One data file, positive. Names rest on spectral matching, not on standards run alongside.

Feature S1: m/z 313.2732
**above 70% of base peak** 57.0332 [C3H5O+]
**30-70%** 67.0537 [C5H7+] 57.0689 [C4H9+] 77.0376 [C6H5+] 83.0842
**10-30%** 169.1012 83.0483 [C5H7O+] 115.0539 159.0767 258.1263
**below 10%** 55.0557 181.0998
Result: Composition C19H37O3+; not identified further. (p = 0.95). Retention time: 493 s.
Structure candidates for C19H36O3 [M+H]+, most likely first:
  Glycidyl Palmitate, CCCCCCCCCCCCCCCC(=O)OCC1CO1 0.17
  Methyl 16-oxooctadecanoate, CCC(=O)CCCCCCCCCCCCCCC(=O)OC 0.03
  not listed 0.80

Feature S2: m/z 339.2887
**above 70% of base peak** 57.0703 [C4H9+] 71.0852 [C5H11+] 83.0843
**30-70%** 55.0538 [C4H7+] 109.0996 95.0844 69.0698 [C5H9+] 57.0333 [C3H5O+] 121.1011 [C9H13+] 107.0848 [C8H11+] 67.0540 [C5H7+] 81.0686
**10-30%** 111.1155 110.1052 55.0186 [C3H3O+] 85.1004 [C6H13+] 100.0741 123.1097
Result: Composition C21H39O3+; not identified further. (p = 1.00). Retention time: 493 s.

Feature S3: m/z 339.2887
**above 70% of base peak** 55.0551 [C4H7+] 83.0850 [C6H11+]
**30-70%** 121.1000 69.0704 [C5H9+] 97.1006 [C7H13+] 67.0545 [C5H7+] 109.1013 [C8H13+] 339.2884 [C21H39O3+ precursor] 79.0534 [C6H7+] 117.0671 280.2996 85.0998 81.0340 [C5H5O+] 127.0726
**10-30%** 206.2098 151.1479 [C11H19+] 72.0448 95.0872
Result: Composition C21H39O3+; not identified further. (p = 0.98). Retention time: 497 s.

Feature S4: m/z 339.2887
**above 70% of base peak** 55.0538 [C4H7+] 57.0697 [C4H9+] 69.0693 [C5H9+]
**30-70%** 57.0329 [C3H5O+] 81.0690 [C6H9+]
**10-30%** 56.0573 155.0233 93.0683 95.0854 [C7H11+] 71.0484 [C4H7O+] 71.0849 [C5H11+] 55.0193 70.0742 83.0843 79.0540 [C6H7+] 67.0536 [C5H7+]
**below 10%** 135.1146 145.0680
Result: Composition C21H39O3+; not identified further. (p = 1.00). Retention time: 498 s.

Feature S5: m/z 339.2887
**above 70% of base peak** 69.0702 [C5H9+] 339.2844 83.0856 [C6H11+]
**30-70%** 57.0335 [C3H5O+] 95.0854 [C7H11+] 71.0844 81.0695 [C6H9+] 97.1010 [C7H13+] 57.0689 [C4H9+] 121.1001 [C9H13+]
**10-30%** 97.0628 111.1167 [C8H15+] 103.0734 55.0549 [C4H7+] 149.1313 67.0539 [C5H7+] 139.1095 122.1029
Result: MG 18:1, C21H40O4, [M+H-H2O]+ (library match). (monoacylglycerol). Retention time: 498 s.

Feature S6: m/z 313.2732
**above 70% of base peak** 57.0697 [C4H9+]
**30-70%** 57.0336 [C3H5O+]
**10-30%** 55.0539 [C4H7+] 59.0493 [C3H7O+] 79.0532
**below 10%** 103.0508 128.0616 67.0525 92.0583
Result: Composition C19H37O3+; not identified further. (p = 1.00). Retention time: 500 s.
Structure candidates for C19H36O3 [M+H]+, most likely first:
  Glycidyl Palmitate, CCCCCCCCCCCCCCCC(=O)OCC1CO1 0.09
  not listed 0.91

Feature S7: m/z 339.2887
**above 70% of base peak** 97.1011 [C7H13+] 57.0697 [C4H9+] 57.0336 [C3H5O+]
**30-70%** 339.2874 [C21H39O3+ precursor] 71.0864 [C5H11+] 83.0838 67.0535 [C5H7+] 95.0864 [C7H11+] 109.1016 [C8H13+] 111.0812 [C7H11O+]
**10-30%** 80.0628 89.0595 144.0931 [C11H12+•] 83.0482 [C5H7O+] 58.0730 205.0425 134.0915 181.1567
Result: Composition C21H39O3+; not identified further. (p = 0.99). Retention time: 500 s.

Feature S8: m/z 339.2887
**above 70% of base peak** 55.0547 [C4H7+]
**30-70%** 69.0697 [C5H9+] 81.0692 [C6H9+]
**10-30%** 57.0692 [C4H9+] 83.0851 [C6H11+] 57.0341 [C3H5O+] 85.1021 [C6H13+] 149.1312 107.0833 86.0967
**below 10%** 93.0714 79.0533 [C6H7+] 96.0879 67.0570 109.0990 182.1066 95.0861 93.0370
Result: Level 4: C21H39O3+. Retention time: 500 s.

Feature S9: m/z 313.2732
**above 70% of base peak** 57.0698 [C4H9+]
**30-70%** 95.0851 [C7H11+] 71.0861 [C5H11+] 57.0330 [C3H5O+]
**10-30%** 313.2705 [C19H37O3+ precursor] 81.0689 [C6H9+] 89.0595 85.0999 257.2427 83.0863 [C6H11+]
**below 10%** 116.0533 137.1308 103.0748 [C5H11O2+] 137.0580 201.1294 55.0537 [C4H7+] 67.0540 [C5H7+] 125.0940
Result: Composition C19H37O3+; not identified further. Likely class: Glycerolipids. (p = 1.00). Retention time: 507 s.

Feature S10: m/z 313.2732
**above 70% of base peak** 57.0695 [C4H9+]
**10-30%** 85.1006 [C6H13+] 67.0540 [C5H7+] 97.1012 [C7H13+] 81.0690 [C6H9+] 71.0852 [C5H11+] 95.0859 [C7H11+]
**below 10%** 91.0624 57.0322 110.1038 113.0961 [C7H13O+] 58.0359 109.1017 [C8H13+] 137.0215 175.0956 83.0484 [C5H7O+] 313.2722 [C19H37O3+ precursor] 71.0469
Result: Composition C19H37O3+; not identified further. (p = 1.00). Retention time: 508 s.

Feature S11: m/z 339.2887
**above 70% of base peak** 69.0694 [C5H9+]
**30-70%** 57.0698 [C4H9+] 83.0854 [C6H11+] 109.0996 95.0842 71.0854 [C5H11+] 169.0868 [C9H13O3+] 58.0732 73.0477 125.1296 165.1641 [C12H21+]
**10-30%** 123.1158 [C9H15+] 72.0889 96.0906 101.0412 121.1004 [C9H13+] 85.1004 [C6H13+] 128.0612
Result: Composition C21H39O3+; not identified further. (p = 0.99). Retention time: 510 s.

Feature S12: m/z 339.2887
**above 70% of base peak** 55.0541 [C4H7+]
**30-70%** 81.0689 [C6H9+] 57.0328 [C3H5O+] 67.0539 [C5H7+] 214.1564 199.1333 [C11H19O3+] 115.0549 [C9H7+] 69.0708 57.0689 [C4H9+] 58.0740 98.9831 150.0653
**10-30%** 188.1397 213.1574 185.0590 79.0544 [C6H7+] 71.0854 [C5H11+]
**below 10%** 83.0165
Result: Composition C21H39O3+; not identified further. (p = 0.95). Retention time: 511 s.

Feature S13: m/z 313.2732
**above 70% of base peak** 57.0694 [C4H9+]
**30-70%** 71.0855 [C5H11+] 95.0842 313.2690
**10-30%** 57.0345 [C3H5O+] 109.0980 197.1306 83.0848 [C6H11+] 85.1003 [C6H13+] 103.0729 231.1279 121.0989 97.1005 [C7H13+] 157.0848 271.2065 175.1095
**below 10%** 147.0776 257.2231
Result: Composition C19H37O3+; not identified further. (p = 0.99). Retention time: 512 s.

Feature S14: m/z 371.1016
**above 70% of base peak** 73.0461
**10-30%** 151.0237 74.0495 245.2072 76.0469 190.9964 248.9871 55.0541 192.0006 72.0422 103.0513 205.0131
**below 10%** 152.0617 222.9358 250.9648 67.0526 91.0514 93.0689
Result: Unknown. Retention time: 515 s.

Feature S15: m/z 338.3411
**above 70% of base peak** 55.0541 [C4H7+]
**30-70%** 57.0693 [C4H9+]
**10-30%** 69.0688 [C5H9+] 81.0693 [C6H9+] 55.0186 [C3H3O+] 56.0571
**below 10%** 79.0538 [C6H7+] 72.0436 [C3H6NO+] 72.0832 93.0683 110.0908 77.0374 95.0849 [C7H11+] 238.0667 158.0928 67.0568 82.0732 97.0670
Result: Composition C22H44NO+; not identified further. (p = 0.98). Retention time: 531 s.

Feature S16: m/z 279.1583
**above 70% of base peak** 65.0388 [C5H5+]
**30-70%** 93.0328 [C6H5O+]
**10-30%** 51.0224 [C4H3+] 121.0275 [C7H5O2+] 95.0034
**below 10%** 149.0242 150.0256
Result: C16H23O4+; most likely C16H22O4 as [M+H]+. No structure assigned. Likely class: Benzene and substituted derivatives. (p = 0.97). Retention time: 535 s.
Structure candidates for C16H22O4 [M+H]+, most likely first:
  Dibutyl phthalate, CCCCOC(=O)c1ccccc1C(=O)OCCCC 0.30
  Diisobutyl phthalate, CC(C)COC(=O)c1ccccc1C(=O)OCC(C)C 0.10
  Octyl hydrogen phthalate, CCCCCCCCOC(=O)c1ccccc1C(=O)O 0.08
  Butyl isobutyl phthalate, CCCCOC(=O)c1ccccc1C(=O)OCC(C)C 0.03
  not listed 0.49

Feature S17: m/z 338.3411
**above 70% of base peak** 55.0533 [C4H7+]
**30-70%** 67.0539 [C5H7+]
**10-30%** 55.0176 [C3H3O+] 98.9817 69.0705 [C5H9+] 80.0591
**below 10%** 153.0653 57.0698 [C4H9+] 72.0449 [C3H6NO+]
Result: Composition C22H44NO+; not identified further. (p = 0.98). Retention time: 539 s.

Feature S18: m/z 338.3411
**above 70% of base peak** 55.0538 [C4H7+] 55.0172 [C3H3O+]
**30-70%** 67.0536 [C5H7+] 107.0851 [C8H11+] 58.0282 [C2H4NO+]
**10-30%** 106.0534 53.0392 [C4H5+] 93.0681
Result: C22H44NO+; most likely C22H43NO as [M+H]+. No structure assigned. (p = 0.74). Retention time: 540 s.

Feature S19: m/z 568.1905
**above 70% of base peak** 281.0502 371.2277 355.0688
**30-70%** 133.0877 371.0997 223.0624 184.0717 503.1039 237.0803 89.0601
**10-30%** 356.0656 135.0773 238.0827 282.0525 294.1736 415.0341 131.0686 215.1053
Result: No confident match or formula. Retention time: 542 s.

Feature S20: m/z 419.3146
**above 70% of base peak** 71.0847 [C5H11+] 85.1015 [C6H13+]
**30-70%** 57.0693 [C4H9+] 149.0213 171.1375 [C10H19O2+] 250.1129
**10-30%** 255.2112 [C19H27+] 151.0294 261.1846 [C17H25O2+] 235.0934 317.0699 85.0275 [C4H5O2+]
**below 10%** 150.0268 389.1168 167.0326 171.1669
Result: C26H43O4+; most likely C26H42O4 as [M+H]+. No structure assigned. Likely class: Benzene and substituted derivatives. (p = 0.94). Retention time: 543 s.
Structure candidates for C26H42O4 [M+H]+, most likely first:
  Maxacalcitol, C=C1C(=CC=C2CCCC3(C)C2CCC3C(C)OCCC(C)(C)O)CC(O)CC1O 0.43
  Diisononyl phthalate, CC(C)CCCCCCOC(=O)c1ccccc1C(=O)OCCCCCCC(C)C 0.13
  Bis(3,5,5-trimethylhexyl) phthalate, CC(CCOC(=O)c1ccccc1C(=O)OCCC(C)CC(C)(C)C)CC(C)(C)C 0.05
  bis(4,5-dimethylheptyl) benzene-1,2-dicarboxylate, CCC(C)C(C)CCCOC(=O)c1ccccc1C(=O)OCCCC(C)C(C)CC 0.04
  not listed 0.35

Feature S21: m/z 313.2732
**above 70% of base peak** 95.0852 [C7H11+] 55.0284 71.0846 [C5H11+]
**30-70%** 107.0818 57.0334 [C3H5O+]
**10-30%** 57.0702 [C4H9+] 73.0461 245.0927
Result: Composition C19H37O3+; not identified further. (p = 1.00). Retention time: 546 s.

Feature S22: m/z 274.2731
**above 70% of base peak** 71.0855 [C5H11+] 274.2747 [C16H36NO2+ precursor]
**30-70%** 105.0684
**10-30%** 230.2465 [C14H32NO+ (loss of C2H4O)] 88.0766
**below 10%** 178.1007
Result: Composition C16H36NO2+; not identified further. (p = 0.95). Retention time: 549 s.

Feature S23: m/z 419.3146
**above 70% of base peak** 149.0229 [C8H5O3+]
**30-70%** 93.0339 [C6H5O+] 65.0371 57.0696 [C4H9+] 121.0280 [C7H5O2+] 71.0862 [C5H11+]
**10-30%** 150.0540 119.0851 132.0806 127.0305 91.0529 55.0192 67.0525
**below 10%** 83.0486 87.0441
Result: Diisononyl phthalate, C26H42O4, [M+H]+, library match (level 2). SMILES CC(C)CCCCCCOC(=O)c1ccccc1C(=O)OCCCCCCC(C)C Stereochemistry is not determined. Class: Benzenoids > Benzene and substituted derivatives. Retention time: 558 s.

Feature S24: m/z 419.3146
**above 70% of base peak** 57.0700 [C4H9+]
**30-70%** 149.0224 [C8H5O3+] 71.0851 [C5H11+] 93.0328 [C6H5O+]
**10-30%** 93.0693 72.0905 94.0363 378.3019 65.0385 [C5H5+]
**below 10%** 150.0246 107.0829 267.1845 121.0267
Result: C26H42O4, [M+H]+: Diisononyl phthalate or an isomer (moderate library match). CC(C)CCCCCCOC(=O)c1ccccc1C(=O)OCCCCCCC(C)C. Belongs to Benzenoids / Benzene and substituted derivatives. Retention time: 559 s.

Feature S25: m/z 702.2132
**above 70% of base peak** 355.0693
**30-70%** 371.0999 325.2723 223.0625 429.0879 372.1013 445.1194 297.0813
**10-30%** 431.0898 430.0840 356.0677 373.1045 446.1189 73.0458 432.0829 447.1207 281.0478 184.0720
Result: No confident match or formula. Retention time: 568 s.

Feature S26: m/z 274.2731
**above 70% of base peak** 274.2741 [C16H36NO2+ precursor] 57.0696 [C4H9+]
**30-70%** 106.0851 88.0748 [C4H10NO+]
**10-30%** 257.2637 85.0973 97.0278
Result: Composition C16H36NO2+; not identified further. (p = 1.00). Retention time: 569 s.
Structure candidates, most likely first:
  Palmitic acid, CCCCCCCCCCCCCCCC(=O)O as [M+NH4]+ 0.30
  Lauryldiethanolamine, CCCCCCCCCCCCN(CCO)CCO as [M+H]+ 0.07
  Methyl pentadecanoate, CCCCCCCCCCCCCCC(=O)OC as [M+NH4]+ 0.05
  not listed 0.58

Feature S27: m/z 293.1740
**above 70% of base peak** 65.0384 [C5H5+]
**30-70%** 149.0231 [C8H5O3+] 66.0411 121.0276 [C7H5O2+] 93.0317
Result: C17H25O4+; most likely C17H24O4 as [M+H]+. No structure assigned. Likely class: Benzene and substituted derivatives. (p = 0.90). Retention time: 573 s.
Structure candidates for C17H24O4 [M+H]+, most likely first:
  monoisononyl phthalate, CC(C)CCCCCCOC(=O)c1ccccc1C(=O)O 0.16
  2-nonoxycarbonylbenzoic acid, CCCCCCCCCOC(=O)c1ccccc1C(=O)O 0.14
  1-O-butyl 2-O-pentyl benzene-1,2-dicarboxylate, CCCCCOC(=O)c1ccccc1C(=O)OCCCC 0.05
  not listed 0.65

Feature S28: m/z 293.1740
**above 70% of base peak** 65.0392 [C5H5+]
**30-70%** 121.0278 [C7H5O2+]
**10-30%** 128.0619 [C10H8+•] 220.1111
**below 10%** 93.0378 157.0932
Result: C17H25O4+; most likely C17H24O4 as [M+H]+. No structure assigned. Likely class: Benzene and substituted derivatives. (p = 0.92). Retention time: 574 s.

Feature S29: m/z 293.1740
**above 70% of base peak** 65.0394 [C5H5+]
**30-70%** 93.0318
**10-30%** 77.0387 [C6H5+] 91.0547 [C7H7+] 55.0172 [C3H3O+] 64.9159 57.0699 [C4H9+]
**below 10%** 121.0263
Result: C17H25O4+; most likely C17H24O4 as [M+H]+. No structure assigned. Likely class: Benzene and substituted derivatives. (p = 0.91). Retention time: 579 s.

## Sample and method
Source: Tunicata
MS platform: 6545 Q-TOF LC/MS
Preparation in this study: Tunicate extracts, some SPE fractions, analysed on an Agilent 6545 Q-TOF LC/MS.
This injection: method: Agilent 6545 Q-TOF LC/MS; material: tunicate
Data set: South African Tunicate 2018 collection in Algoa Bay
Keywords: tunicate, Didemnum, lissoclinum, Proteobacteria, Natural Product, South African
